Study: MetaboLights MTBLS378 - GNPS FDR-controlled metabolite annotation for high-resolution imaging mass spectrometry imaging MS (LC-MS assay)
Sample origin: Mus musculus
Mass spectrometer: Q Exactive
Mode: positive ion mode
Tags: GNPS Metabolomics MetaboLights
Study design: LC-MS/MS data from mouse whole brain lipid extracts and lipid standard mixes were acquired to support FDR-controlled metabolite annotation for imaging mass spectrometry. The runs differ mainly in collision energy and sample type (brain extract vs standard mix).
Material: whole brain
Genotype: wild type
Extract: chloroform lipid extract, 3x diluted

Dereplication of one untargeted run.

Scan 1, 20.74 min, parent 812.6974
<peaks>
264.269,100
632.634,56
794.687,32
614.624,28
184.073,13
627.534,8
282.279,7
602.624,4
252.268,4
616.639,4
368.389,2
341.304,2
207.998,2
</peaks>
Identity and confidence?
Level 3: HexCer 18:1;O2/24:0 | C48H93NO8 | [M+H]+.
Peak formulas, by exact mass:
794.687 = C48H92NO7+ loss of H2O
632.634 = C42H82NO2+ loss of C6H12O6
614.624 = C42H80NO+ loss of C6H14O7
602.624 = C41H80NO+
282.279 = C18H36NO+
264.269 = C18H34N+
252.268 = C17H34N+

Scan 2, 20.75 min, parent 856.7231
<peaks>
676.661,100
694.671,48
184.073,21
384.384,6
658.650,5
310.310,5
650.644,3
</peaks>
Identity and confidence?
Lipid HexCer 44:0;O4 (C50H99NO10, [M+H-H2O]+); chains and positions are not fixed. Confidence 0.97.
Peak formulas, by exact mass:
694.671 = C44H88NO4+ loss of C6H10O5
676.661 = C44H86NO3+ loss of C6H12O6
658.650 = C44H84NO2+ loss of C6H14O7
384.384 = C24H50NO2+
310.310 = C20H40NO+

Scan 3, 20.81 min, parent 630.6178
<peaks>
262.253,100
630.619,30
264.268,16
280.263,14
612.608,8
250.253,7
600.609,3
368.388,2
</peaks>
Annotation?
Ion formula C42H80NO2+; adduct and structure open. Likely class: Fatty Acyls. Confidence 1.00.
Peak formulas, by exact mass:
630.619 = C42H80NO2+ (precursor)
612.608 = C42H78NO+ loss of H2O
280.263 = C18H34NO+
264.268 = C18H34N+
262.253 = C18H32N+
250.253 = C17H32N+

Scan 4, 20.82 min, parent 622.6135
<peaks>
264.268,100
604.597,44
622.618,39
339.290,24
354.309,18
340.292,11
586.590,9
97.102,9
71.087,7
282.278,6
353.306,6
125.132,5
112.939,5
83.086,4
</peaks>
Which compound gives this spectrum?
Head-group and chain ions give ceramide: Cer 18:1;O2/22:0, C40H79NO3, [M+H]+.
Peak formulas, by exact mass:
622.618 = C40H80NO3+ (precursor)
586.590 = C40H76NO+ loss of 2 H2O
353.306 = C22H41O3+
339.290 = C21H39O3+
264.268 = C18H34N+
125.132 = C9H17+
97.102 = C7H13+
83.086 = C6H11+

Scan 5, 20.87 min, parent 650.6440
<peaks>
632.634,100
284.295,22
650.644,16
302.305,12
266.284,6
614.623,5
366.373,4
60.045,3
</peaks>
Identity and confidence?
Ion formula C42H84NO3+; adduct and structure open. Confidence 1.00.
Peak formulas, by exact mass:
650.644 = C42H84NO3+ (precursor)
632.634 = C42H82NO2+ loss of H2O
614.623 = C42H80NO+ loss of 2 H2O
366.373 = C24H48NO+
302.305 = C18H40NO2+
284.295 = C18H38NO+
266.284 = C18H36N+

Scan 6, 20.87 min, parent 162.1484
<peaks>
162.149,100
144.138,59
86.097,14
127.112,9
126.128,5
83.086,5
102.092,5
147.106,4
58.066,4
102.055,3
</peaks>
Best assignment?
Ion formula C8H20NO2+; adduct and structure open. Confidence 0.99.
Peak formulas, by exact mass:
162.149 = C8H20NO2+ (precursor)
144.138 = C8H18NO+ loss of H2O
127.112 = C8H15O+ loss of H2O + NH3
126.128 = C8H16N+ loss of 2 H2O
102.092 = C5H12NO+ loss of C3H8O
86.097 = C5H12N+ loss of C3H8O2
83.086 = C6H11+ loss of C2H9NO2
58.066 = C3H8N+ loss of C5H12O2

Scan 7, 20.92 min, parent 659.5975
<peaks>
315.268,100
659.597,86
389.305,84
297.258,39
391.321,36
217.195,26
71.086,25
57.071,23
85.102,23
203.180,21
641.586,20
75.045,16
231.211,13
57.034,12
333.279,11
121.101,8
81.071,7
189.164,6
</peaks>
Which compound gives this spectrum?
Ion formula C43H79O4+; adduct and structure open. Confidence 1.00.
Peak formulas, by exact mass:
659.597 = C43H79O4+ (precursor)
641.586 = C43H77O3+ loss of H2O
391.321 = C25H43O3+
389.305 = C25H41O3+
333.279 = C22H37O2+
315.268 = C22H35O+
297.258 = C22H33+
231.211 = C17H27+
217.195 = C16H25+
203.180 = C15H23+
189.164 = C14H21+
121.101 = C9H13+
85.102 = C6H13+
81.071 = C6H9+
75.045 = C3H7O2+
71.086 = C5H11+
57.071 = C4H9+
57.034 = C3H5O+

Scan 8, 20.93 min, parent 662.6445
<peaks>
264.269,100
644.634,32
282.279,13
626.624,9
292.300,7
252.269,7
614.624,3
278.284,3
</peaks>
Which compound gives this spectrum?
Lipid: Cer 18:1;O2/25:1 (C43H83NO3, [M+H]+).
Peak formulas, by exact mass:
644.634 = C43H82NO2+ loss of H2O
626.624 = C43H80NO+ loss of 2 H2O
292.300 = C20H38N+
282.279 = C18H36NO+
264.269 = C18H34N+
252.269 = C17H34N+

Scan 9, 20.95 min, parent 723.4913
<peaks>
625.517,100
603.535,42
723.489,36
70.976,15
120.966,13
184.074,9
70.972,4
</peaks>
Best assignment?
C39H73NaO8P+; most likely C39H73O8P as [M+Na]+. No structure assigned. Confidence 0.96.
Peak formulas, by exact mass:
723.489 = C39H73NaO8P+ (precursor)
625.517 = C39H70NaO4+ loss of H3PO4
603.535 = C37H72NaO4+ loss of C2HO4P

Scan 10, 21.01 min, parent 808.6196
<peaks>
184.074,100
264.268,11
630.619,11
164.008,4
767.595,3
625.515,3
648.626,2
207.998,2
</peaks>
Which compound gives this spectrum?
Level 4: C47H87NO7P+.
Peak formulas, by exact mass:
630.619 = C42H80NO2+ loss of C5H7O5P
264.268 = C18H34N+

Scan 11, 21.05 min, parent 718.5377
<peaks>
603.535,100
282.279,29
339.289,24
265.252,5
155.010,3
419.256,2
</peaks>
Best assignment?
Ion formula C39H77NO8P+; adduct and structure open. Confidence 0.98.
Peak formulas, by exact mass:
339.289 = C21H39O3+
282.279 = C18H36NO+
265.252 = C18H33O+

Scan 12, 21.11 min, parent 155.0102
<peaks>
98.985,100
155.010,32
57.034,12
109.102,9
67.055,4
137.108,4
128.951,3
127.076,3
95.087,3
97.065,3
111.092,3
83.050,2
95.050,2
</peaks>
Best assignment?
Ion formula C3H8O5P+; adduct and structure open. Confidence 0.99.
Peak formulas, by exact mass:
155.010 = C3H8O5P+ (precursor)
98.985 = H4O4P+ loss of C3H4O
57.034 = C3H5O+ loss of H3PO4
Possible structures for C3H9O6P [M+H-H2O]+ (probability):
Glycerol 3-phosphate, O=P(O)(O)OCC(O)CO, p=30%
not listed, p=70%

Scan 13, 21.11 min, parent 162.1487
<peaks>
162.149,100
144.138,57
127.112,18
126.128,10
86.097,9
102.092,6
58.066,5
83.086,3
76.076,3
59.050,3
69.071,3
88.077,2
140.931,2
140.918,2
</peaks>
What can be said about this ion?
Ion formula C8H20NO2+; adduct and structure open. Confidence 0.99.
Peak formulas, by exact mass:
162.149 = C8H20NO2+ (precursor)
144.138 = C8H18NO+ loss of H2O
127.112 = C8H15O+ loss of H2O + NH3
126.128 = C8H16N+ loss of 2 H2O
102.092 = C5H12NO+ loss of C3H8O
88.077 = C4H10NO+ loss of C4H10O
86.097 = C5H12N+ loss of C3H8O2
83.086 = C6H11+ loss of C2H9NO2
76.076 = C3H10NO+ loss of C5H10O
69.071 = C5H9+ loss of C3H11NO2

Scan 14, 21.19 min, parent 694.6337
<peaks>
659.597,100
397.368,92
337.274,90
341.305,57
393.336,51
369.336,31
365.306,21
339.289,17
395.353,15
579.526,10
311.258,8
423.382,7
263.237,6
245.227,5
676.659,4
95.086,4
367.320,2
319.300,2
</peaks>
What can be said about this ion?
diacylglycerol; DG 40:2; C43H80O5; [M+NH4]+.
Peak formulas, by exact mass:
659.597 = C43H79O4+ loss of H2O + NH3
423.382 = C27H51O3+
397.368 = C25H49O3+
395.353 = C25H47O3+
393.336 = C25H45O3+
369.336 = C23H45O3+
365.306 = C23H41O3+
341.305 = C21H41O3+
339.289 = C21H39O3+
337.274 = C21H37O3+
311.258 = C19H35O3+
263.237 = C18H31O+
245.227 = C18H29+
95.086 = C7H11+

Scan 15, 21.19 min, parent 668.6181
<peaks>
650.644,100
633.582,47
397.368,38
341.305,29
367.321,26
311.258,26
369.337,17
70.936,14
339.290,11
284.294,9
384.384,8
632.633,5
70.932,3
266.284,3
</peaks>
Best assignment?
Fragments are those of a diacylglycerol. Mass fits DG 38:1, C41H78O5, as [M+NH4]+. Sum composition; the individual chains are not resolved.
Peak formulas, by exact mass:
633.582 = C41H77O4+ loss of H2O + NH3
397.368 = C25H49O3+
384.384 = C24H50NO2+
369.337 = C23H45O3+
367.321 = C23H43O3+
341.305 = C21H41O3+
339.290 = C21H39O3+
311.258 = C19H35O3+
284.294 = C18H38NO+

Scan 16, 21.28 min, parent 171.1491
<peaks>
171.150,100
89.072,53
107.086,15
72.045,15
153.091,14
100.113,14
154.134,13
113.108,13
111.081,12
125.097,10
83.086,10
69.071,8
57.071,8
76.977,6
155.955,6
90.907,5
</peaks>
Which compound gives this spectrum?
C9H19N2O+; most likely C9H18N2O as [M+H]+. No structure assigned. Confidence 0.93.
Peak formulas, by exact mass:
171.150 = C9H19N2O+ (precursor)
125.097 = C8H13O+ loss of CH6N2
113.108 = C6H13N2+ loss of C3H6O
111.081 = C7H11O+ loss of C2H8N2
107.086 = C8H11+ loss of CH8N2O
100.113 = C6H14N+ loss of C3H5NO
89.072 = C3H9N2O+ loss of C6H10
83.086 = C6H11+ loss of C3H8N2O
69.071 = C5H9+ loss of C4H10N2O
57.071 = C4H9+ loss of C5H10N2O

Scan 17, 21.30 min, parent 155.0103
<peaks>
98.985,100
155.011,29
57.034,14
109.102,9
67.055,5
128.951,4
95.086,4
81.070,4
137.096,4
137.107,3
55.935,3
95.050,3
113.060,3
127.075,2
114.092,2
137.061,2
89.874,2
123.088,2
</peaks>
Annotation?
Ion formula C3H8O5P+; adduct and structure open. Confidence 0.99.
Peak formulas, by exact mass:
155.011 = C3H8O5P+ (precursor)
98.985 = H4O4P+ loss of C3H4O
57.034 = C3H5O+ loss of H3PO4
Possible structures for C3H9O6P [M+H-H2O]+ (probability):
Glycerol 3-phosphate, O=P(O)(O)OCC(O)CO, p=30%
not listed, p=70%

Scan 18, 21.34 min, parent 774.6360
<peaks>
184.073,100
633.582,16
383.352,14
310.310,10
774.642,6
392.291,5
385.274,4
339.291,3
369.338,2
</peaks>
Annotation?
[M+H]+ of PC O-36:1, C44H88NO7P (rule-based lipid annotation).
Peak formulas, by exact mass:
774.642 = C44H89NO7P+ (precursor)
633.582 = C41H77O4+ loss of C3H12NO3P
392.291 = C20H43NO4P+
385.274 = C25H37O3+
383.352 = C24H47O3+
310.310 = C20H40NO+

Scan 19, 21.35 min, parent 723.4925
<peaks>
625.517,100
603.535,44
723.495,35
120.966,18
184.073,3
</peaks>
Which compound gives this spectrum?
C39H73NaO8P+; most likely C39H73O8P as [M+Na]+. No structure assigned. Confidence 0.97.
Peak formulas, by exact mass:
723.495 = C39H73NaO8P+ (precursor)
625.517 = C39H70NaO4+ loss of H3PO4
603.535 = C37H72NaO4+ loss of C2HO4P

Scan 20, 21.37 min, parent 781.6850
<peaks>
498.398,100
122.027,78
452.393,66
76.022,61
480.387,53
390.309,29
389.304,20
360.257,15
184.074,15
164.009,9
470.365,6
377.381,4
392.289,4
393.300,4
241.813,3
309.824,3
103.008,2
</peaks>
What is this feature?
No annotation.

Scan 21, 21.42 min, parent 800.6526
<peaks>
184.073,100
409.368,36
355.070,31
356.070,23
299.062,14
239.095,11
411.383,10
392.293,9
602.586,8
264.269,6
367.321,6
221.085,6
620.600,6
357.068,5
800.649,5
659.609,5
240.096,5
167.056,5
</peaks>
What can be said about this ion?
ether phosphatidylcholine; PC O-38:2; C46H90NO7P; [M+H]+.
Peak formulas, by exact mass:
800.649 = C46H91NO7P+ (precursor)
659.609 = C40H84O4P+ loss of C6H7NO3
620.600 = C40H78NO3+ loss of C6H13O4P
602.586 = C40H76NO2+ loss of C6H15O5P
411.383 = C26H51O3+
409.368 = C26H49O3+
392.293 = C20H43NO4P+
367.321 = C23H43O3+
264.269 = C18H34N+

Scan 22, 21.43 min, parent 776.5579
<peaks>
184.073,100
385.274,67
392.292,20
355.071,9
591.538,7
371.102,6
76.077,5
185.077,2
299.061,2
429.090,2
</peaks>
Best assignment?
Ion formula C45H79NO7P+; adduct and structure open. Likely class: Glycerophospholipids. Confidence 1.00.
Peak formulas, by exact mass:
392.292 = C20H43NO4P+
385.274 = C25H37O3+
76.077 = C3H10NO+

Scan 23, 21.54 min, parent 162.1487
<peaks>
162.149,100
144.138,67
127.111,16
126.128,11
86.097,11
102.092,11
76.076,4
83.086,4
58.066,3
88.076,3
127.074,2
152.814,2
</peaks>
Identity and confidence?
Ion formula C8H20NO2+; adduct and structure open. Confidence 0.99.
Peak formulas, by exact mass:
162.149 = C8H20NO2+ (precursor)
144.138 = C8H18NO+ loss of H2O
127.111 = C8H15O+ loss of H2O + NH3
126.128 = C8H16N+ loss of 2 H2O
102.092 = C5H12NO+ loss of C3H8O
86.097 = C5H12N+ loss of C3H8O2
83.086 = C6H11+ loss of C2H9NO2
76.076 = C3H10NO+ loss of C5H10O
58.066 = C3H8N+ loss of C5H12O2

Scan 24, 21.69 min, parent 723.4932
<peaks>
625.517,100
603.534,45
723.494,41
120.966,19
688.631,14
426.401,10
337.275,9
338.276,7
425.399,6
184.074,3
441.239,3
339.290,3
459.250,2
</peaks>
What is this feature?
C39H73NaO8P+; most likely C39H73O8P as [M+Na]+. No structure assigned. Confidence 0.95.
Peak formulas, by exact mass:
723.494 = C39H73NaO8P+ (precursor)
625.517 = C39H70NaO4+ loss of H3PO4
603.534 = C37H72NaO4+ loss of C2HO4P
425.399 = C27H53O3+
337.275 = C21H37O3+

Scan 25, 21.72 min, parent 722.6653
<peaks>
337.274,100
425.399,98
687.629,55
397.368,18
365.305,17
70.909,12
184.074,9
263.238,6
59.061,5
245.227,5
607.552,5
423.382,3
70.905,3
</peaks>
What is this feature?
diacylglycerol; DG 18:2_24:0; C45H84O5; [M+NH4]+.
Peak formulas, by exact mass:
687.629 = C45H83O4+ loss of H2O + NH3
425.399 = C27H53O3+
397.368 = C25H49O3+
365.305 = C23H41O3+
337.274 = C21H37O3+
263.238 = C18H31O+
245.227 = C18H29+

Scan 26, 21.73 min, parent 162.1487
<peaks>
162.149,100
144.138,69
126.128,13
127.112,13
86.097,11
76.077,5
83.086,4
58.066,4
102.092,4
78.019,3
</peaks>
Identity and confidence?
Ion formula C8H20NO2+; adduct and structure open. Confidence 0.99.
Peak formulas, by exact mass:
162.149 = C8H20NO2+ (precursor)
144.138 = C8H18NO+ loss of H2O
127.112 = C8H15O+ loss of H2O + NH3
126.128 = C8H16N+ loss of 2 H2O
102.092 = C5H12NO+ loss of C3H8O
86.097 = C5H12N+ loss of C3H8O2
83.086 = C6H11+ loss of C2H9NO2
76.077 = C3H10NO+ loss of C5H10O
58.066 = C3H8N+ loss of C5H12O2

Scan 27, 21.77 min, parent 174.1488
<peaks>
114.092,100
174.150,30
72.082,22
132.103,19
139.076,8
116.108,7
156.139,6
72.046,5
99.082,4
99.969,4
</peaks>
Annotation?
C9H20NO2+; most likely C9H19NO2 as [M+H]+. No structure assigned. Confidence 0.97.
Peak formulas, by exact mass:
174.150 = C9H20NO2+ (precursor)
156.139 = C9H18NO+ loss of H2O
132.103 = C6H14NO2+ loss of C3H6
116.108 = C6H14NO+ loss of C3H6O
114.092 = C6H12NO+ loss of C3H8O
Possible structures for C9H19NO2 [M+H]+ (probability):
CC(=O)CC(C)NC(C)(C)CO (in silico), p=14%
not listed, p=86%

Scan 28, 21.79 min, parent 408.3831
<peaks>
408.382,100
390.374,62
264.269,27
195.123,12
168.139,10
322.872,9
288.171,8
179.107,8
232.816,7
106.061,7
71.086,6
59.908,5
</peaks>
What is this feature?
Ion formula C26H50NO2+; adduct and structure open. Confidence 0.97.
Peak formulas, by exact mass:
408.382 = C26H50NO2+ (precursor)
390.374 = C26H48NO+ loss of H2O
264.269 = C18H34N+ loss of C8H16O2
179.107 = C11H15O2+
168.139 = C10H18NO+
71.086 = C5H11+

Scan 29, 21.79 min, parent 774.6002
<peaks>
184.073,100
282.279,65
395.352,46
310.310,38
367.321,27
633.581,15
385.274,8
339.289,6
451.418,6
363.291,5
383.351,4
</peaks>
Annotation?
Ion formula C43H85NO8P+; adduct and structure open. Confidence 0.98.
Peak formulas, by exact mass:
633.581 = C41H77O4+ loss of C2H8NO4P
395.352 = C25H47O3+
385.274 = C25H37O3+
367.321 = C23H43O3+
339.289 = C21H39O3+
310.310 = C20H40NO+
282.279 = C18H36NO+
